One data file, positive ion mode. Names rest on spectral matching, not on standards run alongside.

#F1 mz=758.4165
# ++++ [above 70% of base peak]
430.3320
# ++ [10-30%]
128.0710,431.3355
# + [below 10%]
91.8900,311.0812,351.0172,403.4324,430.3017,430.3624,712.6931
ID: Not annotated. Observed at 204 s.

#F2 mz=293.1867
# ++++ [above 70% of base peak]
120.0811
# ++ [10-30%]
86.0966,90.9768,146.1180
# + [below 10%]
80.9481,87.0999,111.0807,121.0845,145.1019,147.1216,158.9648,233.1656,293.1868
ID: Ion C16H25N2O3+, likely [M+H]+ of C16H24N2O3; structure open. Likely class: Carboxylic acids and derivatives. Estimated probability 0.99. Observed at 183 s.
Possible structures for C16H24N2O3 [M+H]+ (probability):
0.35 COC(=O)C(CC(C)C)NC(=O)C(N)Cc1ccccc1
0.65 something else
Fragment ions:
86.0966 C5H12N+
120.0811 C8H10N+
146.1180 C7H16NO2+
293.1868 C16H25N2O3+ precursor

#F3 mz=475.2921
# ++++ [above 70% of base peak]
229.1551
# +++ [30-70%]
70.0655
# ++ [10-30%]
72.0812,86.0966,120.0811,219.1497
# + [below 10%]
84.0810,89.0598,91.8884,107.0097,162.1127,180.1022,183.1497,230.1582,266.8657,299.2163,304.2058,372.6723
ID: Ion C25H39N4O5+, likely [M+H]+ of C25H38N4O5; structure open. Likely class: Polypeptides. Estimated probability 0.97. Observed at 184 s.
Possible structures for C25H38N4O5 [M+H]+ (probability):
0.08 CCC(C)C(NC(=O)C1CCCN1C(=O)C(Cc1ccccc1)NC(=O)C(N)C(C)C)C(=O)O (in silico)
0.07 CC(C)CC(NC(=O)C1CCCN1C(=O)C(Cc1ccccc1)NC(=O)C(N)C(C)C)C(=O)O (in silico)
0.85 something else
Fragment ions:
70.0655 C4H8N+
72.0812 C4H10N+
84.0810 C5H10N+
86.0966 C5H12N+
120.0811 C8H10N+
162.1127 C7H16NO3+
180.1022 C10H14NO2+
183.1497 C10H19N2O+
219.1497 C13H19N2O+
229.1551 C11H21N2O3+
304.2058 C22H26N+

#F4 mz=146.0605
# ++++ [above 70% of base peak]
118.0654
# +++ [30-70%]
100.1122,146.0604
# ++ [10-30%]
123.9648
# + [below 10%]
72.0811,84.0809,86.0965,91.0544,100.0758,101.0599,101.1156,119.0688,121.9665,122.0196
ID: The ion is C9H8NO+. Likely class: Indoles and derivatives. Estimated probability 1.00. Observed at 173 s.
Fragment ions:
118.0654 C8H8N+ (loss of CO)
146.0604 C9H8NO+ precursor

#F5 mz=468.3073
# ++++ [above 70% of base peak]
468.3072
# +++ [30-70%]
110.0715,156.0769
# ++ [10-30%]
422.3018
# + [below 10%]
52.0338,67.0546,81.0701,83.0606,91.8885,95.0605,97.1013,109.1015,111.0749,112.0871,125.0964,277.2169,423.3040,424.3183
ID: Ion C24H42N3O6+, likely [M+H]+ of C24H41N3O6; structure open. Estimated probability 0.94. Observed at 197 s.
Fragment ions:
67.0546 C5H7+
81.0701 C6H9+
83.0606 C4H7N2+
95.0605 C5H7N2+
97.1013 C7H13+
109.1015 C8H13+
110.0715 C5H8N3+
112.0871 C5H10N3+
156.0769 C6H10N3O2+
422.3018 C23H40N3O4+ (loss of CH2O2)
468.3072 C24H42N3O6+ precursor

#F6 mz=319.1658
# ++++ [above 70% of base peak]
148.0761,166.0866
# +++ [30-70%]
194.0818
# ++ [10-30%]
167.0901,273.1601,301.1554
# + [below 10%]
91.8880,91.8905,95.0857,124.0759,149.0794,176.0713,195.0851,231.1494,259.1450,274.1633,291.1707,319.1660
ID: Ion C17H23N2O4+, likely [M+H]+ of C17H22N2O4; structure open. Estimated probability 0.95. Observed at 193 s.
Fragment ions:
124.0759 C7H10NO+
148.0761 C9H10NO+
166.0866 C9H12NO2+
194.0818 C10H12NO3+
231.1494 C14H19N2O+ (loss of C3H4O3)
273.1601 C16H21N2O2+ (loss of CH2O2)
291.1707 C16H23N2O3+ (loss of CO)
301.1554 C17H21N2O3+ (loss of H2O)
319.1660 C17H23N2O4+ precursor

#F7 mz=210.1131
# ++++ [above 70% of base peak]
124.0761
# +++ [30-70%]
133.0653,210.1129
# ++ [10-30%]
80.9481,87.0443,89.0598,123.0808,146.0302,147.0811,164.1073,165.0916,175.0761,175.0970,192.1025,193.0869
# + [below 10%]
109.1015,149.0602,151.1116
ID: The ion is C11H16NO3+. Estimated probability 0.93. Observed at 177 s.
Fragment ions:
87.0443 C4H7O2+
109.1015 C8H13+
123.0808 C8H11O+ (loss of C3H5NO2)
124.0761 C7H10NO+ (loss of C4H6O2)
133.0653 C9H9O+ (loss of C2H7NO2)
147.0811 C10H11O+ (loss of CH5NO2)
149.0602 C9H9O2+ (loss of C2H7NO)
151.1116 C10H15O+ (loss of CHNO2)
164.1073 C10H14NO+ (loss of CH2O2)
165.0916 C10H13O2+ (loss of CH3NO)
175.0761 C11H11O2+ (loss of H2O + NH3)
192.1025 C11H14NO2+ (loss of H2O)
193.0869 C11H13O3+ (loss of NH3)
210.1129 C11H16NO3+ precursor

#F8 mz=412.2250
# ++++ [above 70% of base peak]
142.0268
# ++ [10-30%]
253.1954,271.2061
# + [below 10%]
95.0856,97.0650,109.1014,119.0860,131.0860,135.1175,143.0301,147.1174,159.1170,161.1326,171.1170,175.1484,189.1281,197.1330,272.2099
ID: [M+H]+ of C21H34NO5P; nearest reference CC12CCC3C(CC=C4CC(OP(=O)(O)OCCN)CCC43C)C1CCC2=O, or a close isomer. Observed at 197 s.
Fragment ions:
95.0856 C7H11+
97.0650 C6H9O+
109.1014 C8H13+
119.0860 C9H11+
131.0860 C10H11+
135.1175 C10H15+
142.0268 C2H9NO4P+
147.1174 C11H15+
159.1170 C12H15+
161.1326 C12H17+
171.1170 C13H15+
175.1484 C13H19+
189.1281 C13H17O+
197.1330 C15H17+
253.1954 C19H25+
271.2061 C19H27O+

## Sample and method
Sample origin: Homo sapiens
Mass spectrometer: Q Exactive
Study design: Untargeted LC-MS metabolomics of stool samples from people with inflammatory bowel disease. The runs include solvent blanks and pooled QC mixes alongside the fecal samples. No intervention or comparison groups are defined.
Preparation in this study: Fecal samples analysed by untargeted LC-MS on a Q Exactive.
Clinical group: inflammatory bowel disease
Material: feces
Dataset: IBD Stool Samples Metabolomics
MassIVE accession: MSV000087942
